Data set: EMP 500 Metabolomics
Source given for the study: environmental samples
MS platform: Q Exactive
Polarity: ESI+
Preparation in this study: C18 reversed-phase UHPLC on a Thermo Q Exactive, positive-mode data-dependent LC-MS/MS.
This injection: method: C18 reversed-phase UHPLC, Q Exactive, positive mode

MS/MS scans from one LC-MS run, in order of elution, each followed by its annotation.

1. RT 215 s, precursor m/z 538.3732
VS > 50 %: 520.364 [C30H50NO6+ (H2O lost)]
S 15–50 %: 58.066 [C3H8N+] 100.113 [C6H14N+] 236.150 [C10H22NO5+]
M 4–15 %: 59.074 60.081 [C3H10N+] 67.055 [C5H7+] 79.055 [C6H7+] 87.035 91.054 [C7H7+] 144.102 [C7H14NO2+] 162.113 [C7H16NO3+] 221.967 283.907 518.927
Interpretation: Formula only (level 4): C30H51NO7, [M+H]+.

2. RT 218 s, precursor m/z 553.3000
VS > 50 %: 117.070 [C9H9+] 131.086 [C10H11+] 141.018 [C6H5O4+] 169.101 [C13H13+] 267.210 [C20H27+] 285.221 [C20H29O+]
S 15–50 %: 67.055 [C5H7+] 81.070 [C6H9+] 85.029 [C4H5O2+] 91.054 [C7H7+] 95.086 [C7H11+] 113.023 [C5H5O3+] 129.070 [C10H9+] 141.070 [C11H9+] 145.101 [C11H13+] 161.096 [C11H13O+] 183.117 [C14H15+] 243.211 [C18H27+]
Interpretation: Ion formula C29H45O10+; adduct and structure open.

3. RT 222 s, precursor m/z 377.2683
VS > 50 %: 69.070 [C5H9+] 169.101 [C13H13+] 285.221 [C20H29O+ (C3H8O3 lost)]
S 15–50 %: 81.070 [C6H9+] 98.060 116.070 117.070 [C9H9+] 129.070 [C10H9+] 131.086 [C10H11+] 141.070 [C11H9+] 145.101 [C11H13+] 157.101 [C12H13+] 183.117 [C14H15+ (C9H22O4 lost)] 201.127 [C14H17O+ (C9H20O3 lost)] 267.210 [C20H27+ (C3H10O4 lost)]
M 4–15 %: 95.086 [C7H11+] 143.086 [C11H11+] 286.224
Interpretation: Ion formula C23H37O4+; adduct and structure open.

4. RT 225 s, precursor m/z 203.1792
VS > 50 %: 91.054 [C7H7+ (C8H16 lost)] 119.086 [C9H11+ (C6H12 lost)] 133.101 [C10H13+ (C5H10 lost)] 161.132 [C12H17+ (C3H6 lost)] 203.179 [C15H23+ precursor]
S 15–50 %: 67.055 [C5H7+ (C10H16 lost)] 69.070 [C5H9+ (C10H14 lost)] 79.054 [C6H7+ (C9H16 lost)] 81.070 [C6H9+ (C9H14 lost)] 95.086 [C7H11+ (C8H12 lost)] 105.070 [C8H9+ (C7H14 lost)] 121.101 [C9H13+ (C6H10 lost)] 147.117 [C11H15+ (C4H8 lost)]
M 4–15 %: 83.086 [C6H11+ (C9H12 lost)] 93.070 [C7H9+ (C8H14 lost)] 107.086 [C8H11+ (C7H12 lost)] 109.101 [C8H13+ (C7H10 lost)] 175.148 [C13H19+ (C2H4 lost)]
Interpretation: Ion formula C15H23+; adduct and structure open.

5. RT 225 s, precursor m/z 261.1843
VS > 50 %: 149.096 [C10H13O+ (C7H12O lost)] 261.184 [C17H25O2+ precursor]
S 15–50 %: 55.055 [C4H7+] 79.054 [C6H7+ (C11H18O2 lost)] 81.070 [C6H9+ (C11H16O2 lost)] 93.070 [C7H9+ (C10H16O2 lost)] 95.085 [C7H11+ (C10H14O2 lost)] 105.070 [C8H9+ (C9H16O2 lost)] 107.085 [C8H11+ (C9H14O2 lost)] 119.085 [C9H11+ (C8H14O2 lost)] 121.101 [C9H13+ (C8H12O2 lost)] 131.085 [C10H11+ (C7H14O2 lost)] 133.101 [C10H13+ (C7H12O2 lost)] 135.080 [C9H11O+ (C8H14O lost)] 145.101 [C11H13+ (C6H12O2 lost)] 147.117 [C11H15+ (C6H10O2 lost)] 159.117 [C12H15+ (C5H10O2 lost)] 233.190
Interpretation: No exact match. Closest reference: FA 18:4;O ([M+H-H2O]+ 275.2006), shifted by -14.0157 (-CH2). That gives C17H25O2+. The link is tentative.

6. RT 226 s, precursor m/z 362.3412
VS > 50 %: 362.342 [C24H44NO+ precursor]
S 15–50 %: 69.070 [C5H9+] 102.091 [C5H12NO+]
M 4–15 %: 84.081 [C5H10N+] 294.278 [C19H36NO+ (C5H8 lost)]
W ≤ 4 %: 49.999 71.049 [C4H7O+] 73.065 [C4H9O+] 81.070 93.070 95.086 [C7H11+] 107.086 [C8H11+] 109.101 [C8H13+] 149.132 [C11H17+] 170.154 [C10H20NO+ (C14H24 lost)] 277.291 292.262 324.027
Interpretation: C24H44NO+; most likely C24H43NO as [M+H]+. No structure assigned.

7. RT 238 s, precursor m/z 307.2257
VS > 50 %: 275.200 [C18H27O2+ (CH4O lost)]
S 15–50 %: 151.112 [C10H15O+ (C9H16O2 lost)] 163.111 [C11H15O+ (C8H16O2 lost)] 247.206 [C17H27O+ (C2H4O2 lost)] 307.226 [C19H31O3+ precursor]
M 4–15 %: 95.085 [C7H11+] 107.086 [C8H11+] 121.102 [C9H13+ (C10H18O3 lost)] 135.117 [C10H15+ (C9H16O3 lost)] 147.117 [C11H15+ (C8H16O3 lost)] 149.097 [C10H13O+ (C9H18O2 lost)] 276.205
W ≤ 4 %: 79.055 [C6H7+] 109.102 [C8H13+ (C11H18O3 lost)] 119.086 [C9H11+ (C10H20O3 lost)] 133.102 [C10H13+ (C9H18O3 lost)] 145.102 [C11H13+ (C8H18O3 lost)] 257.189 [C18H25O+ (CH6O2 lost)]
Interpretation: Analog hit: Canangalia H | COC(=O)C=C(C)CCC1C(C)(O)CCC(O)C1(C)C | [M+H-2H2O]+ | delta +58.0419 | +C3H6O. Ion formula C19H31O3+. Treat the relationship as a lead only.

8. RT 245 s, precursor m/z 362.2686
VS > 50 %: 95.086 [C7H11+]
S 15–50 %: 67.054 [C5H7+]
M 4–15 %: 69.070 [C5H9+] 79.054 [C6H7+] 81.070 [C6H9+] 91.054 [C7H7+] 93.070 [C7H9+] 105.070 [C8H9+] 117.070 [C9H9+] 119.086 [C9H11+] 129.070 [C10H9+] 133.101 [C10H13+] 143.086 [C11H11+] 157.101 [C12H13+] 159.117 [C12H15+] 197.133 [C15H17+ (C7H19NO3 lost)] 290.149 291.155
Interpretation: Ion formula C22H36NO3+; adduct and structure open.

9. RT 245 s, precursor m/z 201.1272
VS > 50 %: 201.128 [C14H17O+ precursor]
S 15–50 %: 117.070 [C9H9+ (C5H8O lost)] 128.143 131.086 [C10H11+ (C4H6O lost)] 131.974 141.070 [C11H9+ (C3H8O lost)] 145.102 [C11H13+ (C3H4O lost)] 157.101 [C12H13+ (C2H4O lost)] 183.117 [C14H15+ (H2O lost)]
M 4–15 %: 83.049 [C5H7O+ (C9H10 lost)] 91.054 [C7H7+ (C7H10O lost)] 115.979 119.086 [C9H11+ (C5H6O lost)] 137.097 [C9H13O+ (C5H4 lost)] 145.065 [C10H9O+ (C4H8 lost)] 149.985 155.086 [C12H11+ (C2H6O lost)] 173.132 [C13H17+ (CO lost)]
Interpretation: Ion formula C14H17O+; adduct and structure open.

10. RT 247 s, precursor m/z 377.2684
VS > 50 %: 67.055 [C5H7+] 81.070 [C6H9+] 91.054 [C7H7+] 117.070 [C9H9+] 129.070 [C10H9+] 131.086 [C10H11+] 141.070 [C11H9+] 145.101 [C11H13+] 169.101 [C13H13+] 183.117 [C14H15+ (C9H22O4 lost)] 285.221 [C20H29O+ (C3H8O3 lost)]
S 15–50 %: 93.070 [C7H9+] 95.085 [C7H11+] 105.070 [C8H9+] 119.086 [C9H11+] 155.086 [C12H11+] 161.096 [C11H13O+] 267.211 [C20H27+ (C3H10O4 lost)]
Interpretation: Ion formula C23H37O4+; adduct and structure open.

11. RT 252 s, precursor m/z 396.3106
VS > 50 %: 99.044 [C5H7O2+] 131.070 [C6H11O3+]
S 15–50 %: 71.049 [C4H7O+] 71.086 [C5H11+] 101.060 [C5H9O2+] 117.070 [C9H9+] 119.086 [C9H11+] 129.055 [C6H9O3+] 131.085 [C10H11+] 139.075 [C8H11O2+] 183.117 [C14H15+] 189.164 [C14H21+]
M 4–15 %: 91.054 [C7H7+] 105.070 [C8H9+] 129.070 [C10H9+] 169.101 [C13H13+] 187.112 [C13H15O+] 283.205 [C20H27O+ (C3H15NO3 lost)]
Interpretation: Tentative composition C23H42NO4+.

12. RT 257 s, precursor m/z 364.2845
VS > 50 %: 67.055 [C5H7+] 117.070 [C9H9+] 131.085 [C10H11+] 185.096 [C13H13O+ (C9H25NO2 lost)] 301.215 [C20H29O2+ (C2H9NO lost)]
S 15–50 %: 79.054 [C6H7+] 81.070 [C6H9+] 91.054 [C7H7+] 93.070 [C7H9+] 105.070 [C8H9+] 129.070 [C10H9+] 143.086 [C11H11+] 145.101 [C11H13+] 157.101 [C12H13+] 171.117 [C13H15+ (C9H23NO3 lost)] 173.132 [C13H17+ (C9H21NO3 lost)] 199.112 [C14H15O+ (C8H23NO2 lost)] 199.149 [C15H19+ (C7H19NO3 lost)]
Interpretation: Ion formula C22H38NO3+; adduct and structure open.

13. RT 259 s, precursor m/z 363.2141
VS > 50 %: 363.214 [C19H32NaO5+ precursor]
S 15–50 %: 290.148 [C15H23NaO4+•] 291.155 [C15H24NaO4+ (C4H8O lost)]
M 4–15 %: 133.026 [C6H6NaO2+] 147.041 [C7H8NaO2+] 169.101 [C13H13+ (C6H19NaO5 lost)] 209.115 [C10H18NaO3+ (C9H14O2 lost)] 335.219 [C18H32NaO4+ (CO lost)]
W ≤ 4 %: 55.931 57.070 [C4H9+] 105.070 [C8H9+] 124.057 141.070 [C11H9+] 160.881 223.130 [C11H20NaO3+ (C8H12O2 lost)] 331.189 [C18H28NaO4+ (CH4O lost)] 357.421
Interpretation: C19H32NaO5+; most likely C19H32O5 as [M+Na]+. No structure assigned.

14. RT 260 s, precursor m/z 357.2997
VS > 50 %: 81.070 [C6H9+] 83.086 [C6H11+] 95.086 [C7H11+] 97.101 [C7H13+] 107.085 [C8H11+] 121.101 [C9H13+] 125.096 [C8H13O+] 135.117 [C10H15+] 293.211
S 15–50 %: 55.055 [C4H7+] 67.055 [C5H7+] 69.070 [C5H9+] 73.065 [C4H9O+] 93.070 [C7H9+] 105.055 [C4H9O3+] 109.101 [C8H13+] 203.127 [C10H19O4+ (C11H22 lost)] 247.242 [C18H31+ (C3H10O4 lost)]
Interpretation: C21H41O4+; most likely C21H40O4 as [M+H]+. No structure assigned.

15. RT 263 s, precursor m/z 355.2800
VS > 50 %: 67.055 [C5H7+] 73.029 [C3H5O2+] 81.070 [C6H9+] 89.060 95.085 [C7H11+] 109.101 [C8H13+] 245.226 [C18H29+ (CH11NaO4 lost)]
S 15–50 %: 69.070 [C5H9+] 83.085 [C6H11+] 93.070 [C7H9+] 97.101 [C7H13+] 121.101 [C9H13+] 123.117 [C9H15+] 133.101 [C10H13+] 137.096 [C9H13O+] 161.132 [C12H17+ (C7H23NaO4 lost)] 263.236 [C18H31O+ (CH9NaO3 lost)] 337.272 [C19H38NaO3+ (H2O lost)]
Interpretation: Ion C19H40NaO4+; neutral C19H40O4, RDBE 0; structure open.

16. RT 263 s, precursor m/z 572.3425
VS > 50 %: 67.054 [C5H7+] 81.070 [C6H9+] 91.054 [C7H7+] 93.070 [C7H9+] 95.086 [C7H11+] 105.070 [C8H9+] 119.086 [C9H11+] 121.101 [C9H13+] 131.085 [C10H11+] 133.101 [C10H13+] 135.117 [C10H15+] 171.116 [C13H15+] 203.180 [C15H23+] 269.226 [C20H29+] 287.236 [C20H31O+]
S 15–50 %: 107.085 [C8H11+] 185.133 [C14H17+] 189.164 [C14H21+]
Interpretation: C29H50NO10+; most likely C29H46O10 as [M+NH4]+. No structure assigned.

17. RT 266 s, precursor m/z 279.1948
VS > 50 %: 137.096 [C9H13O+ (C8H14O2 lost)] 279.195 [C17H27O3+ precursor]
S 15–50 %: 95.085 [C7H11+ (C10H16O3 lost)] 261.184 [C17H25O2+ (H2O lost)]
M 4–15 %: 67.054 [C5H7+] 69.034 71.049 [C4H7O+] 81.070 [C6H9+ (C11H18O3 lost)] 93.070 [C7H9+ (C10H18O3 lost)] 105.070 [C8H9+ (C9H18O3 lost)] 107.086 [C8H11+ (C9H16O3 lost)] 109.101 [C8H13+ (C9H14O3 lost)] 119.085 [C9H11+ (C8H16O3 lost)] 121.101 [C9H13+ (C8H14O3 lost)] 133.101 [C10H13+ (C7H14O3 lost)] 135.080 [C9H11O+ (C8H16O2 lost)] 181.159 233.190 [C16H25O+ (CH2O2 lost)]
Interpretation: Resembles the [M+H]+ spectrum of 1-methyl-4-(6-methylhept-5-en-2-yl)-2,3-dioxabicyclo[2.2.2]oct-5-ene (CC(C)=CCCC(C)C12C=CC(C)(CC1)OO2, m/z 237.1849); the precursor differs by +C2H2O. Formula C17H26O3, [M+H]+. The scaffold is a hypothesis.

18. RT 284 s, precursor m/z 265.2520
VS > 50 %: 69.070 [C5H9+ (C13H24O lost)] 81.070 [C6H9+ (C12H24O lost)] 83.086 [C6H11+ (C12H22O lost)] 95.086 [C7H11+ (C11H22O lost)] 121.101 [C9H13+ (C9H20O lost)] 135.117 [C10H15+ (C8H18O lost)] 265.252 [C18H33O+ precursor]
S 15–50 %: 55.055 [C4H7+] 57.070 [C4H9+] 67.055 [C5H7+ (C13H26O lost)] 79.054 [C6H7+ (C12H26O lost)] 93.070 [C7H9+ (C11H24O lost)] 97.101 [C7H13+ (C11H20O lost)] 107.086 [C8H11+ (C10H22O lost)] 109.101 [C8H13+ (C10H20O lost)] 111.117 [C8H15+ (C10H18O lost)] 149.132 [C11H17+ (C7H16O lost)] 247.242 [C18H31+ (H2O lost)]
Interpretation: Ion formula C18H33O+; adduct and structure open. Likely class: Fatty Acyls.

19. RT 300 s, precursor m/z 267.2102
VS > 50 %: 141.070 [C11H9+ (C9H18 lost)] 169.101 [C13H13+ (C7H14 lost)]
S 15–50 %: 73.029 89.060 129.070 [C10H9+ (C10H18 lost)] 133.086 183.117 [C14H15+ (C6H12 lost)] 267.210 [C20H27+ precursor]
M 4–15 %: 57.070 [C4H9+] 67.055 [C5H7+] 81.070 [C6H9+ (C14H18 lost)] 95.085 [C7H11+ (C13H16 lost)] 98.984 117.070 [C9H9+ (C11H18 lost)] 142.074 143.085 [C11H11+ (C9H16 lost)] 155.085 [C12H11+ (C8H16 lost)]
W ≤ 4 %: 239.150
Interpretation: Ion formula C20H27+; adduct and structure open.

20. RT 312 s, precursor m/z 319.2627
VS > 50 %: 81.070 [C6H9+] 85.101 [C6H13+] 91.054 [C7H7+] 105.070 [C8H9+] 113.096 [C7H13O+] 129.070 [C10H9+ (C11H26O2 lost)] 131.085 [C10H11+ (C11H24O2 lost)] 171.117 [C13H15+ (C8H20O2 lost)] 173.096 [C12H13O+ (C9H22O lost)] 191.107 [C12H15O2+ (C9H20 lost)]
S 15–50 %: 57.070 [C4H9+] 67.055 [C5H7+] 79.054 [C6H7+] 93.070 [C7H9+] 95.085 [C7H11+] 117.070 [C9H9+] 145.101 [C11H13+ (C10H22O2 lost)] 189.127 [C13H17O+ (C8H18O lost)]
Interpretation: Ion formula C21H35O2+; adduct and structure open.
